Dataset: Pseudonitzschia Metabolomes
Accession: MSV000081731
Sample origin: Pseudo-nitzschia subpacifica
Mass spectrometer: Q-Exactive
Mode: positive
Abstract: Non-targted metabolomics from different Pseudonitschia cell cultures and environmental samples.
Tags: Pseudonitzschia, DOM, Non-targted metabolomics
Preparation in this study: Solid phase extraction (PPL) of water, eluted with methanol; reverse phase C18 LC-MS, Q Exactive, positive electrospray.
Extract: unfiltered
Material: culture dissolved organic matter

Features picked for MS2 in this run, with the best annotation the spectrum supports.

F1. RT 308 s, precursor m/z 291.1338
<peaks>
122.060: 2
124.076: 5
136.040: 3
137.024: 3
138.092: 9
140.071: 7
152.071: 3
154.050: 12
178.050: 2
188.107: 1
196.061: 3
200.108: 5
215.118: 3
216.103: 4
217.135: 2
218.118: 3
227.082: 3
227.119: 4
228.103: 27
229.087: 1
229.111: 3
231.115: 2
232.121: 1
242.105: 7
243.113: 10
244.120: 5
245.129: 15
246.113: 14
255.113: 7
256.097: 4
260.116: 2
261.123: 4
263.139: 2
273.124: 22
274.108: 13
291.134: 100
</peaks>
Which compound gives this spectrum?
Likely formula C15H18N2O4 ([M+H]+, ion C15H19N2O4+).
Assigned peaks: m/z 291.134 C15H19N2O4+ precursor | m/z 274.108 C15H16NO4+ (loss of NH3) | m/z 273.124 C15H17N2O3+ (loss of H2O) | m/z 263.139 C14H19N2O3+ (loss of CO) | m/z 261.123 C14H17N2O3+ (loss of CH2O) | m/z 256.097 C15H14NO3+ (loss of H2O + NH3) | m/z 255.113 C15H15N2O2+ (loss of 2 H2O) | m/z 246.113 C14H16NO3+ (loss of CH3NO) | m/z 245.129 C14H17N2O2+ (loss of CH2O2) | m/z 244.120 C14H16N2O2+• | m/z 243.113 C14H15N2O2+ (loss of CH4O2) | m/z 242.105 C14H14N2O2+• | m/z 229.111 C14H15NO2+• | m/z 229.087 C14H13O3+ (loss of CH6N2O) | m/z 228.103 C14H14NO2+ (loss of CH5NO2) | m/z 227.119 C14H15N2O+ (loss of CH2O2 + H2O) | m/z 227.082 C13H11N2O2+ (loss of C2H8O2) | m/z 218.118 C13H16NO2+ (loss of C2H3NO2) | m/z 216.103 C13H14NO2+ (loss of C2H5NO2) | m/z 215.118 C13H15N2O+ (loss of C2H4O3) | m/z 200.108 C13H14NO+ (loss of C2H5NO3) | m/z 196.061 C9H10NO4+ (loss of C6H9N) | m/z 188.107 C12H14NO+ | m/z 178.050 C9H8NO3+ | m/z 154.050 C7H8NO3+ | m/z 152.071 C8H10NO2+ | m/z 140.071 C7H10NO2+ | m/z 138.092 C8H12NO+ | m/z 137.024 C7H5O3+ | m/z 136.040 C7H6NO2+ | m/z 124.076 C7H10NO+ | m/z 122.060 C7H8NO+

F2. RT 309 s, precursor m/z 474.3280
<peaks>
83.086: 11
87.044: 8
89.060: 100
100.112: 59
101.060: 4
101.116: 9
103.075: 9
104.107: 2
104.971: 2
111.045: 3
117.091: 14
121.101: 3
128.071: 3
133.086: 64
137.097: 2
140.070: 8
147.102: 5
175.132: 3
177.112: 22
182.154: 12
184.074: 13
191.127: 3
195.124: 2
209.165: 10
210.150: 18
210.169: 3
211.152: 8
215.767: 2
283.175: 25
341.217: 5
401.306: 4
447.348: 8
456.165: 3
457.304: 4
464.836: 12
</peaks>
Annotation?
Composition C21H48NO10+; not identified further.
Assigned peaks: m/z 341.217 C15H33O8+ | m/z 283.175 C12H27O7+ | m/z 184.074 C9H12O4+• | m/z 182.154 C11H20NO+ | m/z 177.112 C8H17O4+ | m/z 147.102 C7H15O3+ | m/z 133.086 C6H13O3+ | m/z 117.091 C6H13O2+ | m/z 103.075 C5H11O2+ | m/z 89.060 C4H9O2+ | m/z 87.044 C4H7O2+ | m/z 83.086 C6H11+

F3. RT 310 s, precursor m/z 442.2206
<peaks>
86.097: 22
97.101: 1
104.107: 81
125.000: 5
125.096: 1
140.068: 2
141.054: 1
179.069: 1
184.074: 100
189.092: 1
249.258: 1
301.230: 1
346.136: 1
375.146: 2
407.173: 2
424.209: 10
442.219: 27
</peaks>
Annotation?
Likely formula C18H36NO9P ([M+H]+, ion C18H37NO9P+).
Assigned peaks: m/z 442.219 C18H37NO9P+ precursor | m/z 424.209 C18H35NO8P+ (loss of H2O) | m/z 184.074 C5H15NO4P+ | m/z 125.000 C2H6O4P+ | m/z 104.107 C5H14NO+ | m/z 86.097 C5H12N+

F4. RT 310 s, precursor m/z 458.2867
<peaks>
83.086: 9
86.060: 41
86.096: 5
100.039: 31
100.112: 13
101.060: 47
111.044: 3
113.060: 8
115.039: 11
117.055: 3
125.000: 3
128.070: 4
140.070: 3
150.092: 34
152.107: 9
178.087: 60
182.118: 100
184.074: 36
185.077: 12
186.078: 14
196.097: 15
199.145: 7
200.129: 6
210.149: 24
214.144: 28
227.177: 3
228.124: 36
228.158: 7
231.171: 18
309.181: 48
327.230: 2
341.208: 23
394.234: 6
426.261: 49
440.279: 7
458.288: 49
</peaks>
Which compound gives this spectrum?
Level 4: C22H39N3O7 | [M+H]+.
Assigned peaks: m/z 458.288 C22H40N3O7+ precursor | m/z 426.261 C21H36N3O6+ (loss of CH4O) | m/z 394.234 C20H32N3O5+ (loss of C2H8O2) | m/z 341.208 C17H29N2O5+ | m/z 309.181 C16H25N2O4+ | m/z 231.171 C11H23N2O3+ | m/z 228.124 C11H18NO4+ | m/z 214.144 C11H20NO3+ | m/z 210.149 C12H20NO2+ | m/z 200.129 C10H18NO3+ | m/z 199.145 C10H19N2O2+ | m/z 196.097 C10H14NO3+ | m/z 186.078 C11H10N2O+• | m/z 184.074 C9H12O4+• | m/z 182.118 C10H16NO2+ | m/z 178.087 C10H12NO2+ | m/z 152.107 C9H14NO+ | m/z 150.092 C9H12NO+ | m/z 115.039 C5H7O3+ | m/z 113.060 C6H9O2+ | m/z 101.060 C5H9O2+ | m/z 100.112 C6H14N+ | m/z 100.039 C4H6NO2+ | m/z 86.096 C5H12N+ | m/z 86.060 C4H8NO+ | m/z 83.086 C6H11+

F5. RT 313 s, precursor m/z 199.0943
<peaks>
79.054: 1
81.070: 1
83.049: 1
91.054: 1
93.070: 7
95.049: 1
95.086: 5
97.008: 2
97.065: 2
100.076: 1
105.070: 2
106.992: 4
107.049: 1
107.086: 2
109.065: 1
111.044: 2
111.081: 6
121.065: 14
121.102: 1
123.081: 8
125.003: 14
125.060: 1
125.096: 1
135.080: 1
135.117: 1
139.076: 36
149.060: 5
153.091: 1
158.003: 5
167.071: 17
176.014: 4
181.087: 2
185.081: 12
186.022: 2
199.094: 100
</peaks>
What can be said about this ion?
Likely formula C8H16O4 ([M+Na]+, ion C8H16NaO4+). Another ion of the same compound would help confirm this.
Assigned peaks: m/z 199.094 C8H16NaO4+ precursor | m/z 139.076 C8H11O2+ (loss of H5NaO2) | m/z 123.081 C8H11O+ (loss of H5NaO3) | m/z 121.065 C8H9O+ (loss of H7NaO3) | m/z 111.081 C7H11O+ (loss of CH5NaO3) | m/z 111.044 C6H7O2+ (loss of C2H9NaO2) | m/z 107.086 C8H11+ (loss of H5NaO4) | m/z 105.070 C8H9+ (loss of H7NaO4) | m/z 97.065 C6H9O+ | m/z 95.086 C7H11+ | m/z 93.070 C7H9+

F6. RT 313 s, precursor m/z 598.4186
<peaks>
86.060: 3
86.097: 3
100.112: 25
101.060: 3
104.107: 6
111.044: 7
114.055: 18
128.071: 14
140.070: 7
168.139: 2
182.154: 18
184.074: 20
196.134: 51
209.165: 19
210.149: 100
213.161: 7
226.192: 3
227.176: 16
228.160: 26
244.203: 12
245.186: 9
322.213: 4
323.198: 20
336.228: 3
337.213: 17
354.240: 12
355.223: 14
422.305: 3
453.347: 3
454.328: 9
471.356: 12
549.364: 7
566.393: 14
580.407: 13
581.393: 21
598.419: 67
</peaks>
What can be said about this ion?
Likely formula C30H55N5O7 ([M+H]+, ion C30H56N5O7+).
Assigned peaks: m/z 598.419 C30H56N5O7+ precursor | m/z 581.393 C30H53N4O7+ (loss of NH3) | m/z 580.407 C30H54N5O6+ (loss of H2O) | m/z 566.393 C29H52N5O6+ (loss of CH4O) | m/z 549.364 C29H49N4O6+ (loss of CH7NO) | m/z 454.328 C24H44N3O5+ | m/z 355.223 C18H31N2O5+ | m/z 354.240 C18H32N3O4+ | m/z 337.213 C18H29N2O4+ | m/z 323.198 C17H27N2O4+ | m/z 245.186 C12H25N2O3+ | m/z 244.203 C12H26N3O2+ | m/z 228.160 C12H22NO3+ | m/z 227.176 C12H23N2O2+ | m/z 213.161 C11H21N2O2+ | m/z 210.149 C12H20NO2+ | m/z 209.165 C12H21N2O+ | m/z 196.134 C11H18NO2+ | m/z 182.154 C11H20NO+ | m/z 140.070 C7H10NO2+ | m/z 128.071 C6H10NO2+ | m/z 114.055 C5H8NO2+ | m/z 111.044 C6H7O2+ | m/z 104.107 C5H14NO+ | m/z 100.112 C6H14N+

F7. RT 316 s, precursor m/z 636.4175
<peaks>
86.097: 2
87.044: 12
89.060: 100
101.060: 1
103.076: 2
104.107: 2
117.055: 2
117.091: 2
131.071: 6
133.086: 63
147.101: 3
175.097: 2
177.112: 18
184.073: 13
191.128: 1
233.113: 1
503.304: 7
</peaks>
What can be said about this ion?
Likely formula C28H58O14 ([M+NH4]+, ion C28H62NO14+). Likely class: Organooxygen compounds.
Possible structures for C28H58O14 [M+NH4]+ (probability): 0.19 CCOCCOCCOCCOCCOCCOCCOCCOCCOCCOCCOCCOCCOCCO | 0.13 OCCOCCOCCOCCOCCOCCOCCCCOCCOCCOCCOCCOCCOCCO (in silico) | 0.68 other
Assigned peaks: m/z 184.073 C9H12O4+• | m/z 177.112 C8H17O4+ | m/z 133.086 C6H13O3+ | m/z 131.071 C6H11O3+ | m/z 89.060 C4H9O2+ | m/z 87.044 C4H7O2+

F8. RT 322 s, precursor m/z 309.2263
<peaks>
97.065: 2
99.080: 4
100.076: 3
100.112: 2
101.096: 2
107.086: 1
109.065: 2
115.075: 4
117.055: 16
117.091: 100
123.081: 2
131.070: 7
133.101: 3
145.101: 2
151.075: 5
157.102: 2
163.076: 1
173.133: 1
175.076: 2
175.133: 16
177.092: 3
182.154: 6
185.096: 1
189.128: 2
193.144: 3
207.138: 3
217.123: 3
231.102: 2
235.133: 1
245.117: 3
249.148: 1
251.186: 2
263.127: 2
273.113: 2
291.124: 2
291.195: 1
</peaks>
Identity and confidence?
Likely formula C15H32O6 ([M+H]+, ion C15H33O6+).
Possible structures for C15H32O6 [M+H]+ (probability): 0.19 PPG (5), CC(O)COC(C)COC(C)COC(C)COC(C)CO | 0.10 OCCCOCCCOCCCOCCCOCCCO | 0.08 CC(O)COCC(C)OC(C)COCC(C)OC(C)CO | 0.05 CC(O)COC(C)COCC(C)OCC(C)OCC(C)O | 0.03 CC(O)COCC(C)OCC(C)OCC(C)OCC(C)O (in silico) | 0.55 other
Assigned peaks: m/z 175.133 C9H19O3+ | m/z 151.075 C9H11O2+ | m/z 131.070 C6H11O3+ | m/z 117.091 C6H13O2+ | m/z 117.055 C5H9O3+ | m/z 115.075 C6H11O2+ | m/z 99.080 C6H11O+

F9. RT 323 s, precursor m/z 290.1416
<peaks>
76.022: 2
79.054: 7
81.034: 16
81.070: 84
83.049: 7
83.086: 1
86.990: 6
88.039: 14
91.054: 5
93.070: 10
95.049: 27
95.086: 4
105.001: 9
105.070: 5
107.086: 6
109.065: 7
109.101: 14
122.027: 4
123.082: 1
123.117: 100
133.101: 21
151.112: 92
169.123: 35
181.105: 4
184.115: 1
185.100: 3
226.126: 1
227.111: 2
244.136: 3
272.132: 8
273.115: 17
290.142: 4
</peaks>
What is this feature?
Likely formula C13H23NO4S ([M+H]+, ion C13H24NO4S+).
Assigned peaks: m/z 290.142 C13H24NO4S+ precursor | m/z 273.115 C13H21O4S+ (loss of NH3) | m/z 272.132 C13H22NO3S+ (loss of H2O) | m/z 169.123 C10H17O2+ | m/z 151.112 C10H15O+ | m/z 133.101 C10H13+ | m/z 123.117 C9H15+ | m/z 122.027 C3H8NO2S+ | m/z 109.101 C8H13+ | m/z 109.065 C7H9O+ | m/z 107.086 C8H11+ | m/z 105.070 C8H9+ | m/z 105.001 C3H5O2S+ | m/z 95.049 C6H7O+ | m/z 93.070 C7H9+ | m/z 91.054 C7H7+ | m/z 88.039 C3H6NO2+ | m/z 86.990 C3H3OS+ | m/z 83.049 C5H7O+ | m/z 81.070 C6H9+ | m/z 81.034 C5H5O+ | m/z 79.054 C6H7+

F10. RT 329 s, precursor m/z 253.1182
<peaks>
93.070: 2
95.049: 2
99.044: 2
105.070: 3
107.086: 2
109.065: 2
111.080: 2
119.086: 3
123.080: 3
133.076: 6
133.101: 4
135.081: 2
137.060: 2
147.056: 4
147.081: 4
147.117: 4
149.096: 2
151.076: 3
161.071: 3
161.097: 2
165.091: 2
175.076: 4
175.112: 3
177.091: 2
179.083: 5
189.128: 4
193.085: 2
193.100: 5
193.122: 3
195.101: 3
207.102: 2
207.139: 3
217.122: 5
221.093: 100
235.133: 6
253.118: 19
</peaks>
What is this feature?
Likely formula C12H16N2O4 ([M+H]+, ion C12H17N2O4+).
Assigned peaks: m/z 253.118 C12H17N2O4+ precursor | m/z 221.093 C11H13N2O3+ (loss of CH4O) | m/z 175.076 C11H11O2+ (loss of CH6N2O2) | m/z 147.117 C11H15+ | m/z 147.081 C10H11O+ | m/z 133.076 C8H9N2+

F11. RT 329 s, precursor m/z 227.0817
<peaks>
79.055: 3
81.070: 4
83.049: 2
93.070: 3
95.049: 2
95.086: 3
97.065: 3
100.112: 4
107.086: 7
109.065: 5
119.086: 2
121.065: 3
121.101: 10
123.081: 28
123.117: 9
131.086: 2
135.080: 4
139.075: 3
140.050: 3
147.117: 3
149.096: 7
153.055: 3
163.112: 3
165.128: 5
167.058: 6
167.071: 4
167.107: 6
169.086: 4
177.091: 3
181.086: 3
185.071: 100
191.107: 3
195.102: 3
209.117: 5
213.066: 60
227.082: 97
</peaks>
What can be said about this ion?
Likely formula C13H10N2O2 ([M+H]+, ion C13H11N2O2+).
Possible structures for C13H10N2O2 [M+H]+ (probability): 0.42 methyl 9H-pyrido[3,4-b]indole-3-carboxylate, COC(=O)c1cc2c(cn1)[nH]c1ccccc12 | 0.16 COC(=O)c1nccc2c1[nH]c1ccccc12 | 0.04 methyl 1H-benzo[f]benzimidazole-2-carboxylate, COC(=O)c1nc2cc3ccccc3cc2[nH]1 | 0.38 other
Assigned peaks: m/z 227.082 C13H11N2O2+ precursor | m/z 213.066 C12H9N2O2+ (loss of CH2) | m/z 185.071 C11H9N2O+ (loss of C2H2O)

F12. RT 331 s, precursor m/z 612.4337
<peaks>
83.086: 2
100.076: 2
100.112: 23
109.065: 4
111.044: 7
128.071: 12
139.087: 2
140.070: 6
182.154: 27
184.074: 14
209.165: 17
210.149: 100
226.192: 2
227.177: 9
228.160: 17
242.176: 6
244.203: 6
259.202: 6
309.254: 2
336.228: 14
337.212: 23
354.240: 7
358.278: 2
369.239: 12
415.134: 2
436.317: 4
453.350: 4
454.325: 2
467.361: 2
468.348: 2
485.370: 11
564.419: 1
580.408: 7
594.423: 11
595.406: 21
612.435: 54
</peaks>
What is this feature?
Likely formula C31H57N5O7 ([M+H]+, ion C31H58N5O7+).
Assigned peaks: m/z 612.435 C31H58N5O7+ precursor | m/z 595.406 C31H55N4O7+ (loss of NH3) | m/z 594.423 C31H56N5O6+ (loss of H2O) | m/z 580.408 C30H54N5O6+ (loss of CH4O) | m/z 485.370 C25H49N4O5+ | m/z 436.317 C24H42N3O4+ | m/z 369.239 C19H33N2O5+ | m/z 354.240 C18H32N3O4+ | m/z 337.212 C18H29N2O4+ | m/z 336.228 C18H30N3O3+ | m/z 259.202 C13H27N2O3+ | m/z 244.203 C12H26N3O2+ | m/z 242.176 C13H24NO3+ | m/z 228.160 C12H22NO3+ | m/z 227.177 C12H23N2O2+ | m/z 210.149 C12H20NO2+ | m/z 209.165 C12H21N2O+ | m/z 182.154 C11H20NO+ | m/z 140.070 C7H10NO2+ | m/z 128.071 C6H10NO2+ | m/z 111.044 C6H7O2+ | m/z 109.065 C7H9O+ | m/z 100.112 C6H14N+

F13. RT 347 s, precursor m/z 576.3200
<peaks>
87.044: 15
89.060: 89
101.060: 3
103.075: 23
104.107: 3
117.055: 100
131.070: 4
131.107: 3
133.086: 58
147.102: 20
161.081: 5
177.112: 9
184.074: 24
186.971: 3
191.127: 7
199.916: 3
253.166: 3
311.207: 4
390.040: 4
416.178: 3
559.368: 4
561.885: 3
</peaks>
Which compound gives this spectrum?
Likely formula C24H46O14 ([M+NH4]+, ion C24H50NO14+). Likely class: Carboxylic acids and derivatives.
Possible structures for C24H46O14 [M+NH4]+ (probability): 0.24 O=C(O)CCOCCOCCOCCOCCOCCOCCOCCOCCOCCOCCC(=O)O | 0.22 COC(=O)COCCOCCOCCOCCOCCOCCOCCOCCOCCOCC(=O)OC | 0.54 other
Assigned peaks: m/z 191.127 C9H19O4+ | m/z 184.074 C9H12O4+• | m/z 177.112 C8H17O4+ | m/z 161.081 C7H13O4+ | m/z 147.102 C7H15O3+ | m/z 133.086 C6H13O3+ | m/z 131.070 C6H11O3+ | m/z 117.055 C5H9O3+ | m/z 103.075 C5H11O2+ | m/z 89.060 C4H9O2+ | m/z 87.044 C4H7O2+

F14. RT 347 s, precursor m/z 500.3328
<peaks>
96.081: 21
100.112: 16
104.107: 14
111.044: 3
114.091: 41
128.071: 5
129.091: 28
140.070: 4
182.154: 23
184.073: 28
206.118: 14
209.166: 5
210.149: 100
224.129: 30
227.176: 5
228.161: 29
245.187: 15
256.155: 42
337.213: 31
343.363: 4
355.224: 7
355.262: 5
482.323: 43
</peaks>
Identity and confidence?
Likely formula C25H45N3O7 ([M+H]+, ion C25H46N3O7+).
Assigned peaks: m/z 482.323 C25H44N3O6+ (loss of H2O) | m/z 355.224 C18H31N2O5+ | m/z 337.213 C18H29N2O4+ | m/z 256.155 C13H22NO4+ | m/z 245.187 C12H25N2O3+ | m/z 228.161 C12H22NO3+ | m/z 227.176 C12H23N2O2+ | m/z 224.129 C12H18NO3+ | m/z 210.149 C12H20NO2+ | m/z 206.118 C12H16NO2+ | m/z 184.073 C9H12O4+• | m/z 182.154 C11H20NO+ | m/z 129.091 C7H13O2+ | m/z 128.071 C6H10NO2+ | m/z 114.091 C6H12NO+ | m/z 104.107 C5H14NO+ | m/z 100.112 C6H14N+ | m/z 96.081 C6H10N+

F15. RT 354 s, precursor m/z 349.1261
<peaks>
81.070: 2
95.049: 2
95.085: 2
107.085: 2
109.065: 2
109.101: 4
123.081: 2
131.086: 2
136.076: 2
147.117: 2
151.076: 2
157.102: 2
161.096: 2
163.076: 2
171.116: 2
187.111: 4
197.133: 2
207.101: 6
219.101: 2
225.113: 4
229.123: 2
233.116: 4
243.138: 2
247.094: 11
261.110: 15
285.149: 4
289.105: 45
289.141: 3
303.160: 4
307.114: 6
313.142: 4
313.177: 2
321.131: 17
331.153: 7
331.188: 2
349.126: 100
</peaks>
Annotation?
Likely formula C16H22O7 ([M+Na]+, ion C16H22NaO7+).
Assigned peaks: m/z 349.126 C16H22NaO7+ precursor | m/z 321.131 C15H22NaO6+ (loss of CO) | m/z 289.105 C14H18NaO5+ (loss of C2H4O2) | m/z 261.110 C13H18NaO4+ (loss of C3H4O3) | m/z 247.094 C12H16NaO4+ | m/z 233.116 C12H18NaO3+ | m/z 229.123 C15H17O2+ | m/z 225.113 C12H17O4+ | m/z 207.101 C12H15O3+ | m/z 187.111 C13H15O+ | m/z 171.116 C13H15+ | m/z 131.086 C10H11+ | m/z 123.081 C8H11O+ | m/z 109.101 C8H13+ | m/z 109.065 C7H9O+ | m/z 107.085 C8H11+ | m/z 95.085 C7H11+ | m/z 95.049 C6H7O+ | m/z 81.070 C6H9+

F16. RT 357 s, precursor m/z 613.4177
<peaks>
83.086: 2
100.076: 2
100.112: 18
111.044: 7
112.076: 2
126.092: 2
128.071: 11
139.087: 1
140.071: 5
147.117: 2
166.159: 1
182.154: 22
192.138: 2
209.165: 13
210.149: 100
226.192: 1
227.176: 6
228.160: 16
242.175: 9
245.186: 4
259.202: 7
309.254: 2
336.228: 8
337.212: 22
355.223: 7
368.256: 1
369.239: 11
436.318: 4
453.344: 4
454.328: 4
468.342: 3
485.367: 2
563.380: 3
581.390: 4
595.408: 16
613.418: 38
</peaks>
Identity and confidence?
Likely formula C31H56N4O8 ([M+H]+, ion C31H57N4O8+).
Assigned peaks: m/z 613.418 C31H57N4O8+ precursor | m/z 595.408 C31H55N4O7+ (loss of H2O) | m/z 436.318 C24H42N3O4+ | m/z 369.239 C19H33N2O5+ | m/z 355.223 C18H31N2O5+ | m/z 337.212 C18H29N2O4+ | m/z 336.228 C18H30N3O3+ | m/z 259.202 C13H27N2O3+ | m/z 242.175 C13H24NO3+ | m/z 228.160 C12H22NO3+ | m/z 227.176 C12H23N2O2+ | m/z 210.149 C12H20NO2+ | m/z 209.165 C12H21N2O+ | m/z 182.154 C11H20NO+ | m/z 140.071 C7H10NO2+ | m/z 128.071 C6H10NO2+ | m/z 111.044 C6H7O2+ | m/z 100.112 C6H14N+

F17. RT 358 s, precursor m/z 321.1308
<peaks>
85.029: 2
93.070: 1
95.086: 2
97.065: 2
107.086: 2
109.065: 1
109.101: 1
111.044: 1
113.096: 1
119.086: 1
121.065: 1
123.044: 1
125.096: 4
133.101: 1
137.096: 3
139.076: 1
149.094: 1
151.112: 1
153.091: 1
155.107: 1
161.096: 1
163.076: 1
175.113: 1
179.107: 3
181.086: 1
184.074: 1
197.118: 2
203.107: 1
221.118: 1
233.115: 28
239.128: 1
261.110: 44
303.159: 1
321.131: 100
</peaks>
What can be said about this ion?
Likely formula C15H22O6 ([M+Na]+, ion C15H22NaO6+).
Assigned peaks: m/z 321.131 C15H22NaO6+ precursor | m/z 261.110 C13H18NaO4+ (loss of C2H4O2) | m/z 233.115 C12H18NaO3+ (loss of C3H4O3) | m/z 179.107 C11H15O2+ | m/z 137.096 C9H13O+ | m/z 125.096 C8H13O+ | m/z 97.065 C6H9O+ | m/z 95.086 C7H11+ | m/z 85.029 C4H5O2+

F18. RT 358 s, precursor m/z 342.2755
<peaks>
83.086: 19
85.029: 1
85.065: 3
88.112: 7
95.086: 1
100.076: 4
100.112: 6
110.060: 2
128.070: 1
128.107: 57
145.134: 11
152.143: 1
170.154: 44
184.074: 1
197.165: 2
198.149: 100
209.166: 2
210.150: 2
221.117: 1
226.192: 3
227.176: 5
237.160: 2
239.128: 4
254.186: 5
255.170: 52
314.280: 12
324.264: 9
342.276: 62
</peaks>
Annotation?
Likely formula C18H35N3O3 ([M+H]+, ion C18H36N3O3+).
Assigned peaks: m/z 342.276 C18H36N3O3+ precursor | m/z 324.264 C18H34N3O2+ (loss of H2O) | m/z 314.280 C17H36N3O2+ (loss of CO) | m/z 255.170 C13H23N2O3+ (loss of C5H13N) | m/z 254.186 C13H24N3O2+ (loss of C5H12O) | m/z 227.176 C12H23N2O2+ | m/z 198.149 C11H20NO2+ | m/z 170.154 C10H20NO+ | m/z 145.134 C7H17N2O+ | m/z 128.107 C7H14NO+ | m/z 100.112 C6H14N+ | m/z 88.112 C5H14N+ | m/z 83.086 C6H11+
